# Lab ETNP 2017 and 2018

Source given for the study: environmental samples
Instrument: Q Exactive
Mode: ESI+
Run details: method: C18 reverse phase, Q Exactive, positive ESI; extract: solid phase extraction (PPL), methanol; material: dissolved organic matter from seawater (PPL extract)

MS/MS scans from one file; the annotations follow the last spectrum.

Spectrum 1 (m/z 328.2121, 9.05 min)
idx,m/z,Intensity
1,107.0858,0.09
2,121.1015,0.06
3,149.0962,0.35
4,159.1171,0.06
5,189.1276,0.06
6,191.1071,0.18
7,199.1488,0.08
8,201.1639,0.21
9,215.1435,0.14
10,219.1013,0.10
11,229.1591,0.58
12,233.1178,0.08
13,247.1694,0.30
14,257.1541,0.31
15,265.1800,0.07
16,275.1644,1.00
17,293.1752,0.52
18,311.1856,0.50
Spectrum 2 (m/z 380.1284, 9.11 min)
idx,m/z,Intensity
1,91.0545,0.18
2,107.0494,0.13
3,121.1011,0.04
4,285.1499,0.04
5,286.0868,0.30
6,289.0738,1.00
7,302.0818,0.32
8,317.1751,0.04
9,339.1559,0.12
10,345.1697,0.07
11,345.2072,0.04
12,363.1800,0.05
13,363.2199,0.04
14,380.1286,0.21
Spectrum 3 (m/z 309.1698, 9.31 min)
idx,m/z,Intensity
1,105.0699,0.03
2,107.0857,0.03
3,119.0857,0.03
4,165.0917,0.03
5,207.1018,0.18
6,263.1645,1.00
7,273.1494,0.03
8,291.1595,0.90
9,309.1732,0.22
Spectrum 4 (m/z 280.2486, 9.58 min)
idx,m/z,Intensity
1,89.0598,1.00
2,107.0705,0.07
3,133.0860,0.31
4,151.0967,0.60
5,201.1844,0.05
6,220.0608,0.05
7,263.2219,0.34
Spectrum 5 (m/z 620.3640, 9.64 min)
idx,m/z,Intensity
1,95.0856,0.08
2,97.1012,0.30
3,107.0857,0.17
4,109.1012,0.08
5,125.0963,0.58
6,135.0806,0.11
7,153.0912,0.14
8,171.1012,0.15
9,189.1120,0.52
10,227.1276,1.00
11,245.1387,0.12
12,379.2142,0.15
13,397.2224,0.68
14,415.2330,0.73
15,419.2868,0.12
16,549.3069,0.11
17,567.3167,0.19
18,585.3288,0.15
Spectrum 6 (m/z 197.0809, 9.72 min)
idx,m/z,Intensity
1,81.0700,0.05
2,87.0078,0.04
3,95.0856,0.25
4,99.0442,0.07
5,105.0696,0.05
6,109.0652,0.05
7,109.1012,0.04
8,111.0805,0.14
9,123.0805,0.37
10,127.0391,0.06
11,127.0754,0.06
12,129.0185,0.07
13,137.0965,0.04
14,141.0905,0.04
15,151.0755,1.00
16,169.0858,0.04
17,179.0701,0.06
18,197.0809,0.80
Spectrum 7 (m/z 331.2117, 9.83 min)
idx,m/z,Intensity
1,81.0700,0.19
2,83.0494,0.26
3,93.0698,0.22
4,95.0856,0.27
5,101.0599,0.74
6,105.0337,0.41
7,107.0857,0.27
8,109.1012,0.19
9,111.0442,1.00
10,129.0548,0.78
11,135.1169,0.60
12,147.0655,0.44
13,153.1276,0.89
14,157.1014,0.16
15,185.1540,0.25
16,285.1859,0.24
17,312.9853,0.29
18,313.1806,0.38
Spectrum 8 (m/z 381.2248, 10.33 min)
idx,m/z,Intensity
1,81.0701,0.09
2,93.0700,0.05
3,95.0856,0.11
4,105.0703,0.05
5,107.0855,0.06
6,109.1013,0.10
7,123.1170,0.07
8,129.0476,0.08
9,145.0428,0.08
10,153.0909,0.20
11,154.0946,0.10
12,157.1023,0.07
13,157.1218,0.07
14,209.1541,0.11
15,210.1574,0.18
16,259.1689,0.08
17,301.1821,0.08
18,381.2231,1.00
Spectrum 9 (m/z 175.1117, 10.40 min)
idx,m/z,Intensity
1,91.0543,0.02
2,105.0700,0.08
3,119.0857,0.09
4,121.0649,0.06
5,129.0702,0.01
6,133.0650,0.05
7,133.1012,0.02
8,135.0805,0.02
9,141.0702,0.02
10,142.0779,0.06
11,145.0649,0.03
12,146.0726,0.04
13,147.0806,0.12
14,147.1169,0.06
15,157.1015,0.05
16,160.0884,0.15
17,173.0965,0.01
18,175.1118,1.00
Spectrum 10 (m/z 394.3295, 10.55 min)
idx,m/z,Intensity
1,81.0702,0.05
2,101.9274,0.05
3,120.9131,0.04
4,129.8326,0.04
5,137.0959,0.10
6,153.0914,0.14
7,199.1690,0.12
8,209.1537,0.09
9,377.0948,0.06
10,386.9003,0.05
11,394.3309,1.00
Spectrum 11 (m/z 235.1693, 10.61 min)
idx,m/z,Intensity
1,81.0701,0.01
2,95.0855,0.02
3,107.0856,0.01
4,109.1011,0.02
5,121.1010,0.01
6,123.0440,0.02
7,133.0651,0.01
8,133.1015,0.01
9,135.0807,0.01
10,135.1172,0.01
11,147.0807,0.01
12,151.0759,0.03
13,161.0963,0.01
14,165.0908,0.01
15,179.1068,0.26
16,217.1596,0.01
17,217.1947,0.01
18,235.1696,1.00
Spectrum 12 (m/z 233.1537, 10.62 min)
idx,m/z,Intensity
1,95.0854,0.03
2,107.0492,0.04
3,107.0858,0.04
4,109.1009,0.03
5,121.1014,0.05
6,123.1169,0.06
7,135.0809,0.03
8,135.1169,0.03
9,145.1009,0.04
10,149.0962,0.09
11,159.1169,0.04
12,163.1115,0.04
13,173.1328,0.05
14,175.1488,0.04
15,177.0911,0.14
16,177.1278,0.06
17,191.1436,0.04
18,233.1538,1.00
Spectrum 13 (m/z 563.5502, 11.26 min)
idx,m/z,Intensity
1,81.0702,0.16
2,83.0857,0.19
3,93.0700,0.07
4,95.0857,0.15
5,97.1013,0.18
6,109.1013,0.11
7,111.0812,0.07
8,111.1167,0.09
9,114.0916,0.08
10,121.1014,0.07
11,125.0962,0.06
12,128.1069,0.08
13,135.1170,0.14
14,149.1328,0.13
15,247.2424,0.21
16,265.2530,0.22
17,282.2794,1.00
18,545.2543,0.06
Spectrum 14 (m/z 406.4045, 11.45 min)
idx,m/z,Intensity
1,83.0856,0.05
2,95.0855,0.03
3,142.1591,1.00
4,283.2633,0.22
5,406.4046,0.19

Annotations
1 (328.2121): Likely formula C17H26O5 ([M+NH4]+, ion C17H30NO5+). (p = 1.00).
Assigned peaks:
  107.0858: C8H11+
  121.1015: C9H13+
  149.0962: C10H13O+
  159.1171: C12H15+
  199.1488: C15H19+
  201.1639: C15H21+
  215.1435: C15H19O+
  229.1591: C16H21O+ loss of CH9NO4
  233.1178: C14H17O3+ loss of C3H13NO2
  247.1694: C16H23O2+ loss of CH7NO3
  257.1541: C17H21O2+ loss of H9NO3
  265.1800: C16H25O3+ loss of CH5NO2
  275.1644: C17H23O3+ loss of 2 H2O + NH3
  293.1752: C17H25O4+ loss of H2O + NH3
  311.1856: C17H27O5+ loss of NH3
2 (380.1284): Tentative composition C25H18NO3+. (p = 0.74).
Assigned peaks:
  91.0545: C7H7+
  107.0494: C7H7O+
  286.0868: C19H12NO2+ loss of C6H6O
  289.0738: C18H11NO3+•
  302.0818: C19H12NO3+ loss of C6H6
  380.1286: C25H18NO3+ (precursor)
3 (309.1698): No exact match. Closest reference: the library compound, CC(C(=O)O)=C1CCC2(C)CCC(O)C(C)C2C1=O ([M+H]+ 267.1591), shifted by +42.0106 (+C2H2O). Likely C17H24O5, observed as [M+H]+. Treat the relationship as a lead only.
Assigned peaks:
  105.0699: C8H9+
  107.0857: C8H11+
  119.0857: C9H11+
  165.0917: C10H13O2+
  263.1645: C16H23O3+ loss of CH2O2
  273.1494: C17H21O3+ loss of 2 H2O
  291.1595: C17H23O4+ loss of H2O
  309.1732: C17H25O5+ (precursor)
4 (280.2486): Likely formula C14H30O4 ([M+NH4]+, ion C14H34NO4+). Likely class: Organooxygen compounds.
Assigned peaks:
  107.0705: C4H11O3+
  151.0967: C6H15O4+
  201.1844: C12H25O2+ loss of C2H9NO2
  263.2219: C14H31O4+ loss of NH3
Candidates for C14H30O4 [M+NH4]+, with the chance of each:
  2-[2-(2-octoxyethoxy)ethoxy]ethanol, CCCCCCCCOCCOCCOCCO (0.43)
  other (0.57)
5 (620.3640): Tentative composition C30H54NO12+.
Assigned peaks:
  95.0856: C7H11+
  97.1012: C7H13+
  107.0857: C8H11+
  109.1012: C8H13+
  125.0963: C8H13O+
  135.0806: C9H11O+
  153.0912: C9H13O2+
  171.1012: C9H15O3+
  189.1120: C9H17O4+
  227.1276: C12H19O4+
  245.1387: C12H21O5+
  397.2224: C21H33O7+
  415.2330: C21H35O8+
  549.3069: C30H45O9+ loss of H9NO3
  567.3167: C30H47O10+ loss of 2 H2O + NH3
  585.3288: C30H49O11+ loss of H2O + NH3
6 (197.0809): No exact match. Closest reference: 2-(hydroxymethyl)benzoic acid, O=C(O)c1ccccc1CO ([M+H]+ 153.0546), shifted by +44.0262 (+C2H4O). Ion C10H13O4+, neutral C10H12O4. The link is tentative.
Assigned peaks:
  81.0700: C6H9+
  95.0856: C7H11+
  99.0442: C5H7O2+ loss of C5H6O2
  109.0652: C7H9O+ loss of C3H4O3
  109.1012: C8H13+ loss of C2O4
  111.0805: C7H11O+ loss of C3H2O3
  123.0805: C8H11O+ loss of C2H2O3
  127.0754: C7H11O2+ loss of C3H2O2
  141.0905: C8H13O2+ loss of C2O2
  151.0755: C9H11O2+ loss of CH2O2
  169.0858: C9H13O3+ loss of CO
  179.0701: C10H11O3+ loss of H2O
  197.0809: C10H13O4+ (precursor)
7 (331.2117): Likely formula C17H30O6 ([M+H]+, ion C17H31O6+). Likely class: Fatty Acyls. (p = 0.95).
Assigned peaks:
  81.0700: C6H9+
  83.0494: C5H7O+
  93.0698: C7H9+
  95.0856: C7H11+
  101.0599: C5H9O2+
  105.0337: C7H5O+
  107.0857: C8H11+
  109.1012: C8H13+
  111.0442: C6H7O2+
  129.0548: C6H9O3+
  135.1169: C10H15+
  147.0655: C6H11O4+
  153.1276: C10H17O+
  157.1014: C12H13+
  185.1540: C11H21O2+
8 (381.2248): Likely formula C19H34O6 ([M+Na]+, ion C19H34NaO6+). Likely class: Fatty Acyls. Another ion of the same compound would help confirm this.
Assigned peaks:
  81.0701: C6H9+
  93.0700: C7H9+
  95.0856: C7H11+
  105.0703: C8H9+
  107.0855: C8H11+
  109.1013: C8H13+
  123.1170: C9H15+
  153.0909: C9H13O2+
  157.1023: C12H13+
  157.1218: C9H17O2+
  209.1541: C13H21O2+
  259.1689: C17H23O2+
  381.2231: C19H34NaO6+ (precursor)
9 (175.1117): Composition C12H15O+; not identified further. (p = 1.00).
Assigned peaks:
  91.0543: C7H7+ loss of C5H8O
  105.0700: C8H9+ loss of C4H6O
  119.0857: C9H11+ loss of C3H4O
  121.0649: C8H9O+ loss of C4H6
  129.0702: C10H9+ loss of C2H6O
  133.0650: C9H9O+ loss of C3H6
  133.1012: C10H13+ loss of C2H2O
  135.0805: C9H11O+ loss of C3H4
  141.0702: C11H9+ loss of CH6O
  142.0779: C11H10+•
  145.0649: C10H9O+ loss of C2H6
  146.0726: C10H10O+•
  147.0806: C10H11O+ loss of C2H4
  147.1169: C11H15+ loss of CO
  157.1015: C12H13+ loss of H2O
  160.0884: C11H12O+•
  175.1118: C12H15O+ (precursor)
10 (394.3295): Composition C22H45NNaO3+; not identified further. Another ion of the same compound would help confirm this.
Assigned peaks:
  81.0702: C6H9+
  137.0959: C9H13O+
  153.0914: C9H13O2+
  199.1690: C12H23O2+
  209.1537: C13H21O2+
  394.3309: C22H45NNaO3+ (precursor)
11 (235.1693): Likely formula C15H22O2 ([M+H]+, ion C15H23O2+). (p = 0.85).
Assigned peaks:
  81.0701: C6H9+
  95.0855: C7H11+
  107.0856: C8H11+
  109.1011: C8H13+
  123.0440: C7H7O2+
  133.0651: C9H9O+
  133.1015: C10H13+
  135.0807: C9H11O+
  135.1172: C10H15+
  147.0807: C10H11O+ loss of C5H12O
  151.0759: C9H11O2+ loss of C6H12
  161.0963: C11H13O+ loss of C4H10O
  165.0908: C10H13O2+ loss of C5H10
  179.1068: C11H15O2+ loss of C4H8
  217.1596: C15H21O+ loss of H2O
  235.1696: C15H23O2+ (precursor)
Candidates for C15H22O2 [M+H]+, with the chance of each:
  3,5-Ditert-butyl-4-hydroxybenzaldehyde, CC(C)(C)c1cc(C=O)cc(C(C)(C)C)c1O (0.45)
  3,5-Di-tert-butylsalicylaldehyde, CC(C)(C)c1cc(C=O)c(O)c(C(C)(C)C)c1 (0.07)
  other (0.48)
12 (233.1537): Composition C15H21O2+; not identified further.
Assigned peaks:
  95.0854: C7H11+
  107.0492: C7H7O+
  107.0858: C8H11+
  109.1009: C8H13+
  121.1014: C9H13+
  123.1169: C9H15+
  135.0809: C9H11O+ loss of C6H10O
  135.1169: C10H15+ loss of C5H6O2
  145.1009: C11H13+ loss of C4H8O2
  149.0962: C10H13O+ loss of C5H8O
  159.1169: C12H15+ loss of C3H6O2
  163.1115: C11H15O+ loss of C4H6O
  173.1328: C13H17+ loss of C2H4O2
  175.1488: C13H19+ loss of C2H2O2
  177.0911: C11H13O2+ loss of C4H8
  177.1278: C12H17O+ loss of C3H4O
  191.1436: C13H19O+ loss of C2H2O
  233.1538: C15H21O2+ (precursor)
13 (563.5502): Composition C36H71N2O2+; not identified further. Likely class: Fatty Acyls.
Assigned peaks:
  81.0702: C6H9+
  83.0857: C6H11+
  93.0700: C7H9+
  95.0857: C7H11+
  97.1013: C7H13+
  109.1013: C8H13+
  111.0812: C7H11O+
  111.1167: C8H15+
  114.0916: C6H12NO+
  121.1014: C9H13+
  125.0962: C8H13O+
  128.1069: C7H14NO+
  135.1170: C10H15+
  149.1328: C11H17+
  247.2424: C18H31+
  265.2530: C18H33O+
  282.2794: C18H36NO+
14 (406.4045): Composition C27H52NO+; not identified further. Likely class: Fatty Acyls. (p = 1.00).
Assigned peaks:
  83.0856: C6H11+
  142.1591: C9H20N+
  406.4046: C27H52NO+ (precursor)
